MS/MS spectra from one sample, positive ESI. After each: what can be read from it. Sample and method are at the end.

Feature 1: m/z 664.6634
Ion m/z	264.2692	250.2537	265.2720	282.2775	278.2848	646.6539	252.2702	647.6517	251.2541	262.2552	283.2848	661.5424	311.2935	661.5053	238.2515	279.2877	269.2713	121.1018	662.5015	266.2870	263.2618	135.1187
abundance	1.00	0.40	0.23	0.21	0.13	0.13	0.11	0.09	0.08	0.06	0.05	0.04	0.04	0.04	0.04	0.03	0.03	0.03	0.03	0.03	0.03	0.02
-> Level 3: Cer 43:1;O2 | C43H85NO3 | [M+H]+. Observed at 10.4 min.
Peaks: m/z 250.2537 C17H32N+; m/z 252.2702 C17H34N+; m/z 262.2552 C18H32N+; m/z 264.2692 C18H34N+; m/z 278.2848 C19H36N+; m/z 282.2775 C18H36NO+; m/z 646.6539 C43H84NO2+ (loss of H2O)

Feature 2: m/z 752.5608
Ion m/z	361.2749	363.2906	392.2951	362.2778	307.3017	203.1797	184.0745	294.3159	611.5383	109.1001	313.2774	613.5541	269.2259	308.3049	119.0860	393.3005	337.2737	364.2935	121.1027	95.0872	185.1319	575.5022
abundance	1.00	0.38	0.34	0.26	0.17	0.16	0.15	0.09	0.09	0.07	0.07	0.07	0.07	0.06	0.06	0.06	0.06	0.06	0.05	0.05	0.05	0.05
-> Ion formula C43H79NO7P+; adduct and structure open. Likely class: Glycerophospholipids. (p = 0.99). Observed at 10.5 min.
Peaks: m/z 95.0872 C7H11+; m/z 109.1001 C8H13+; m/z 119.0860 C9H11+; m/z 121.1027 C9H13+; m/z 185.1319 C14H17+; m/z 203.1797 C15H23+; m/z 269.2259 C20H29+; m/z 294.3159 C20H40N+; m/z 307.3017 C21H39O+; m/z 337.2737 C21H37O3+; m/z 361.2749 C23H37O3+; m/z 363.2906 C23H39O3+; m/z 611.5383 C41H71O3+

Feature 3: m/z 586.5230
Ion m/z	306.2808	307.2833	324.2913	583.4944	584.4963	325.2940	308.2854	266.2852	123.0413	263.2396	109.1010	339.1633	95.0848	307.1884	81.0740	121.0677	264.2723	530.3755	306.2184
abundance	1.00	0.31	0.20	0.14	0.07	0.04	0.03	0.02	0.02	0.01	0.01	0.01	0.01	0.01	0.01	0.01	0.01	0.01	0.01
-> C38H68NO3+; most likely C38H67NO3 as [M+H]+. No structure assigned. Likely class: Fatty Acyls. (p = 0.93). Observed at 10.7 min.
Peaks: m/z 306.2808 C20H36NO+; m/z 324.2913 C20H38NO2+
Candidates for C38H67NO3 [M+H]+, with the chance of each: CCCCCC=CCC=CCCCCCCCC(=O)NCCOC(=O)CCCCCCCC=CCC=CCCCCC (in silico) 0.18; CCCCCC=CCC=CCCCCCCCC(=O)N(CCO)C(=O)CCCCCCCC=CCC=CCCCCC 0.04; not listed 0.78

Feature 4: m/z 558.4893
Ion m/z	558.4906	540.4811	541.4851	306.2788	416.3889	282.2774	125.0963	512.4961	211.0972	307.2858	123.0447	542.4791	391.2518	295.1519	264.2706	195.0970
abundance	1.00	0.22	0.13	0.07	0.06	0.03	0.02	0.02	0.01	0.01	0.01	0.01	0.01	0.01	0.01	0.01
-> Ion formula C36H64NO3+; adduct and structure open. (p = 0.98). Observed at 11.1 min.
Peaks: m/z 123.0447 C7H7O2+; m/z 125.0963 C8H13O+; m/z 264.2706 C18H34N+; m/z 282.2774 C18H36NO+; m/z 306.2788 C20H36NO+; m/z 416.3889 C28H50NO+; m/z 540.4811 C36H62NO2+ (loss of H2O); m/z 558.4906 C36H64NO3+ (precursor)

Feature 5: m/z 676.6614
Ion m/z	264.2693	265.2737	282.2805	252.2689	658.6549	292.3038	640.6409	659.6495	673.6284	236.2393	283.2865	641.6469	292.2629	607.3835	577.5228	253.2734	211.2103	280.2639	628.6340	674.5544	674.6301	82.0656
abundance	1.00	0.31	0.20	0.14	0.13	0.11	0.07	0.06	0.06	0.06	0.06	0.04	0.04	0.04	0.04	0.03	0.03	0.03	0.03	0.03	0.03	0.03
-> Head-group and chain ions give ceramide: Cer 18:1;O2/26:1, C44H85NO3, [M+H]+. Double-bond positions are not determined. Observed at 11.1 min.
Peaks: m/z 236.2393 C16H30N+; m/z 252.2689 C17H34N+; m/z 264.2693 C18H34N+; m/z 282.2805 C18H36NO+; m/z 292.2629 C19H34NO+; m/z 292.3038 C20H38N+; m/z 640.6409 C44H82NO+ (loss of 2 H2O); m/z 658.6549 C44H84NO2+ (loss of H2O)

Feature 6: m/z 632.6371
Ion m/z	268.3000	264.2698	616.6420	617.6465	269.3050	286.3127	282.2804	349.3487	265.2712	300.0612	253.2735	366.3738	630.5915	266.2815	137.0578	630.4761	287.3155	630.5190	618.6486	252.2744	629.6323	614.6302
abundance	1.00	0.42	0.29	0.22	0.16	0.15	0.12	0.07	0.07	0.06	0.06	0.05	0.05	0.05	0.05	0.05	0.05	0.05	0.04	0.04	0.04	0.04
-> ceramide; Cer 18:1;O2/24:0; C42H83NO3; [M+H-H2O]+. Double-bond positions are not determined. Observed at 11.4 min.
Peaks: m/z 264.2698 C18H34N+; m/z 268.3000 C18H38N+; m/z 282.2804 C18H36NO+; m/z 286.3127 C18H40NO+; m/z 349.3487 C24H45O+; m/z 366.3738 C24H48NO+

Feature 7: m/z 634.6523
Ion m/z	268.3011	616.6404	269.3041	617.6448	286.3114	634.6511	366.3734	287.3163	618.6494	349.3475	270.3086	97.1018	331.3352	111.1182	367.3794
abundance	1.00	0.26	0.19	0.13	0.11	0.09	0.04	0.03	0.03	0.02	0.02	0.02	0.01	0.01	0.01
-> Ion formula C42H84NO2+; adduct and structure open. (p = 1.00). Observed at 11.5 min.
Peaks: m/z 268.3011 C18H38N+; m/z 286.3114 C18H40NO+; m/z 366.3734 C24H48NO+; m/z 616.6404 C42H82NO+ (loss of H2O); m/z 634.6511 C42H84NO2+ (precursor)

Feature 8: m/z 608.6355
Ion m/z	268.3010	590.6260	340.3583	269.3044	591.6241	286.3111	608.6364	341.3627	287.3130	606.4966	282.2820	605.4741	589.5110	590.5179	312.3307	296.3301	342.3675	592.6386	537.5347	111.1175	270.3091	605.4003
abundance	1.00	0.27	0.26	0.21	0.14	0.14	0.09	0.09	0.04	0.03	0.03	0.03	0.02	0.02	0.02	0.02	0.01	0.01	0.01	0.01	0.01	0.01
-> C40H82NO2+; most likely C40H81NO2 as [M+H]+. No structure assigned. (p = 0.97). Observed at 11.5 min.
Peaks: m/z 268.3010 C18H38N+; m/z 286.3111 C18H40NO+; m/z 340.3583 C22H46NO+; m/z 590.6260 C40H80NO+ (loss of H2O); m/z 608.6364 C40H82NO2+ (precursor)
Candidates for C40H81NO2 [M+H]+, with the chance of each: N-[(2S,3R)-3-hydroxyoctadecan-2-yl]docosanamide, CCCCCCCCCCCCCCCCCCCCCC(=O)NC(C)C(O)CCCCCCCCCCCCCCC 0.22; CCCCCCCCCCCCCCCCCCCCCC(=O)NC(CO)CCCCCCCCCCCCCCCC (in silico) 0.03; not listed 0.75

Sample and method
Sample origin: Homo sapiens
Instrument: maXis
Material: saliva
Extract: methanol
Time: time point 8
Title: SEED - Saliva Metabolomics
Keywords: SEED, Saliva
